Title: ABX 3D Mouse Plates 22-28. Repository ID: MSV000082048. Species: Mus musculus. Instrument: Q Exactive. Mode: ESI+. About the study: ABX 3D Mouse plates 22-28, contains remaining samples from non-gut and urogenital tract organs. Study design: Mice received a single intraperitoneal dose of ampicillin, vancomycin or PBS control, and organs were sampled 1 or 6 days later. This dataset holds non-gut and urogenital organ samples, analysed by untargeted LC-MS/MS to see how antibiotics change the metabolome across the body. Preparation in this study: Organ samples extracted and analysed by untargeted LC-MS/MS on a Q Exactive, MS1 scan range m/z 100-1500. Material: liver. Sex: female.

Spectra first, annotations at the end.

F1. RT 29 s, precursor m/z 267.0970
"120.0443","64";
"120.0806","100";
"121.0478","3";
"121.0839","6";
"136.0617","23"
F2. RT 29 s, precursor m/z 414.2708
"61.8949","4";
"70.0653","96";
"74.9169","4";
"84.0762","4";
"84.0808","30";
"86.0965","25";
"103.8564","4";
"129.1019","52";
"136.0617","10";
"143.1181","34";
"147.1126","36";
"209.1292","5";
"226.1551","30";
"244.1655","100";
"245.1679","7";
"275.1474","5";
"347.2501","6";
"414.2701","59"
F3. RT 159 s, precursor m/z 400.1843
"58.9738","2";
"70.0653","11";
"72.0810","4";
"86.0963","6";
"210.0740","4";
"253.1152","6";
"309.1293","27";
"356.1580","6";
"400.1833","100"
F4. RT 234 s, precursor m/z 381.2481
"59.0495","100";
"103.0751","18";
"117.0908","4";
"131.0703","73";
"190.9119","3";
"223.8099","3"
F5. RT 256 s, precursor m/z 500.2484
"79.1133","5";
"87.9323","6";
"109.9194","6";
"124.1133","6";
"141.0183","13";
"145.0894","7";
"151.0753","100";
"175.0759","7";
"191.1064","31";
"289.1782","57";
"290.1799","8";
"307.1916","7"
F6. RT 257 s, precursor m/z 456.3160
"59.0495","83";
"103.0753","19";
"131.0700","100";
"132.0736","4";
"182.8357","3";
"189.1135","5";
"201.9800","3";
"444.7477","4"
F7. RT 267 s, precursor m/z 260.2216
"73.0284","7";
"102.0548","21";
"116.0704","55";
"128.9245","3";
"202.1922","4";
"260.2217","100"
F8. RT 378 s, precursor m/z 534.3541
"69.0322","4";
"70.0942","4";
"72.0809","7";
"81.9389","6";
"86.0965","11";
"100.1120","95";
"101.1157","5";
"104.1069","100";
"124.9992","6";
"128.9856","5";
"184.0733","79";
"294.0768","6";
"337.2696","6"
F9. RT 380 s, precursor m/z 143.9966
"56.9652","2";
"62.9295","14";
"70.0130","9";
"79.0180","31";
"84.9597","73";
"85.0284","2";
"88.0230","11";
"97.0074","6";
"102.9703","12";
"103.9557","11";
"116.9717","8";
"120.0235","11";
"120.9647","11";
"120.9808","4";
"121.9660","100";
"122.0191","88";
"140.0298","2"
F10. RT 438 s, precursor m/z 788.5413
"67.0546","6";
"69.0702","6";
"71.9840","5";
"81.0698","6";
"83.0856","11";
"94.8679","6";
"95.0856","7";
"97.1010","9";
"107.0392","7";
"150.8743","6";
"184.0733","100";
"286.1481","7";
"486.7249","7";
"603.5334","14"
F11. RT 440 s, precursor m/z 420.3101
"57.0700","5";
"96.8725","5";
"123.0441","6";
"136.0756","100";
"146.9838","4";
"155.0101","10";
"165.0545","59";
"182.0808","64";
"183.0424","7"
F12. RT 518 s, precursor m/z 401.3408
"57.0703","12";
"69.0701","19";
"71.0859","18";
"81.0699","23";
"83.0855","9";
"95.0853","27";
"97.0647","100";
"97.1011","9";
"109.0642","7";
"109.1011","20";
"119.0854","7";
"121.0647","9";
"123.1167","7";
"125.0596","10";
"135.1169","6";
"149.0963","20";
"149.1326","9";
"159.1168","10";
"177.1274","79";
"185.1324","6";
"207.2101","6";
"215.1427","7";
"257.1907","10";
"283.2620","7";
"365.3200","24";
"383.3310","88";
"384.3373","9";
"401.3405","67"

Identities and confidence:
F1 (267.0970): Aminobenzoyl-glutamate, Nc1ccc(C(=O)NC(CCC(=O)O)C(=O)O)cc1; C12H14N2O5, [M+H]+. No standard was run. Likely class: Carboxylic acids and derivatives. (p = 0.95).
Chance of each structure for C12H14N2O5 [M+H]+: Aminobenzoyl-glutamate, Nc1ccc(C(=O)NC(CCC(=O)O)C(=O)O)cc1 95%; not listed 5%
Assigned peaks: 120.0443 C7H6NO+ (loss of C5H9NO4); 120.0806 C8H10N+ (loss of C4H5NO5)
F2 (414.2708): Ion C19H36N5O5+, likely [M+H]+ of C19H35N5O5; structure open. Likely class: Polypeptides. (p = 0.96).
Assigned peaks: 70.0653 C4H8N+; 84.0808 C5H10N+; 86.0965 C5H12N+; 129.1019 C6H13N2O+; 136.0617 C5H6N5+; 143.1181 C7H15N2O+; 147.1126 C6H15N2O2+; 209.1292 C11H17N2O2+; 226.1551 C11H20N3O2+ (loss of C8H16N2O3); 244.1655 C11H22N3O3+ (loss of C8H14N2O2); 414.2701 C19H36N5O5+ (precursor)
F3 (400.1843): Ion C19H27N3NaO5+, likely [M+Na]+ of C19H27N3O5; structure open. Another ion of the same compound would help confirm this.
Assigned peaks: 70.0653 C4H8N+; 72.0810 C4H10N+; 86.0963 C5H12N+; 210.0740 C8H13NNaO4+ (loss of C11H14N2O); 253.1152 C10H18N2NaO4+ (loss of C9H9NO); 309.1293 C12H20N3NaO5+•; 356.1580 C17H23N3NaO4+ (loss of C2H4O); 400.1833 C19H27N3NaO5+ (precursor)
F4 (381.2481): Ion C18H37O8+, likely [M+H]+ of C18H36O8; structure open. Likely class: Organooxygen compounds. (p = 0.96).
Chance of each structure for C18H36O8 [M+H]+: CC(O)COC(C)COC(C)COC(C)COC(C)COC(C)C(=O)O (in silico) 18%; CC(O)COC(C)COC(C)COC(C)C(=O)OC(C)COC(C)CO 5%; CC(O)COC(C)COC(C)COC(C)COC(C)COCCC(=O)O 3%; not listed 74%
Assigned peaks: 59.0495 C3H7O+; 103.0751 C5H11O2+; 131.0703 C6H11O3+
F5 (500.2484): Ion C24H38NO10+, likely [M+NH4]+ of C24H34O10; structure open.
Assigned peaks: 141.0183 C6H5O4+; 151.0753 C9H11O2+; 175.0759 C11H11O2+; 191.1064 C12H15O2+
F6 (456.3160): Ion C21H46NO9+, likely [M+NH4]+ of C21H42O9; structure open. Likely class: Organooxygen compounds. (p = 0.99).
Chance of each structure for C21H42O9 [M+NH4]+: CC(O)COC(C)COC(C)COC(C)COC(C)COC(C)COC(C)C(=O)O (in silico) 15%; CC(O)COC(C)COC(C)COC(C)COC(C)COC(C)COCCC(=O)O 5%; not listed 80%
Assigned peaks: 59.0495 C3H7O+; 103.0753 C5H11O2+; 131.0700 C6H11O3+
F7 (260.2216): Composition C14H30NO3+; not identified further.
Assigned peaks: 73.0284 C3H5O2+ (loss of C11H25NO); 102.0548 C4H8NO2+ (loss of C10H22O); 116.0704 C5H10NO2+ (loss of C9H20O); 260.2217 C14H30NO3+ (precursor)
F8 (534.3541): LPC 19:2, C27H52NO7P, [M+H]+; lysophosphatidylcholine by its class-specific fragments.
Assigned peaks: 72.0809 C4H10N+; 86.0965 C5H12N+; 100.1120 C6H14N+; 104.1069 C5H14NO+; 124.9992 C2H6O4P+; 184.0733 C5H15NO4P+
F9 (143.9966): Unknown.
F10 (788.5413): Ion C42H79NO10P+, likely [M+H]+ of C42H78NO10P; structure open. Likely class: Glycerophospholipids. (p = 0.99).
Assigned peaks: 67.0546 C5H7+; 69.0702 C5H9+; 81.0698 C6H9+; 83.0856 C6H11+; 95.0856 C7H11+; 97.1010 C7H13+; 184.0733 C5H15NO4P+; 603.5334 C39H71O4+ (loss of C3H8NO6P)
F11 (420.3101): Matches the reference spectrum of Tyr-C16:0. Formula C25H41NO4, ion [M+H]+, structure CCCCCCCCCCCCCCCC(=O)NC(Cc1ccc(O)cc1)C(=O)O. The spectrum does not place double bonds or branches. Belongs to Organic acids and derivatives > Carboxylic acids and derivatives.
Assigned peaks: 57.0700 C4H9+; 123.0441 C7H7O2+; 136.0756 C8H10NO+; 165.0545 C9H9O3+; 182.0808 C9H12NO3+
F12 (401.3408): Tentative: 7-alpha-hydroxy-4-cholesten-3-one (C27H44O2, [M+H]+), CC(C)CCCC(C)C1CCC2C3C(O)CC4=CC(=O)CCC4(C)C3CCC12C, or a close isomer. Could also be 7alpha-Hydroxy-4-cholesten-3-one (CC(C)CCCC(C)C1CCC2C3C(O)C=C4CC(=O)CCC4(C)C3CCC12C). Class: Lipids and lipid-like molecules / Steroids and steroid derivatives.
Assigned peaks: 71.0859 C5H11+; 81.0699 C6H9+; 83.0855 C6H11+; 95.0853 C7H11+; 97.0647 C6H9O+; 109.1011 C8H13+; 119.0854 C9H11+; 121.0647 C8H9O+; 123.1167 C9H15+; 125.0596 C7H9O2+; 135.1169 C10H15+; 149.0963 C10H13O+; 177.1274 C12H17O+; 207.2101 C15H27+ (loss of C12H18O2); 257.1907 C18H25O+ (loss of C9H20O); 365.3200 C27H41+ (loss of 2 H2O); 383.3310 C27H43O+ (loss of H2O); 401.3405 C27H45O2+ (precursor)
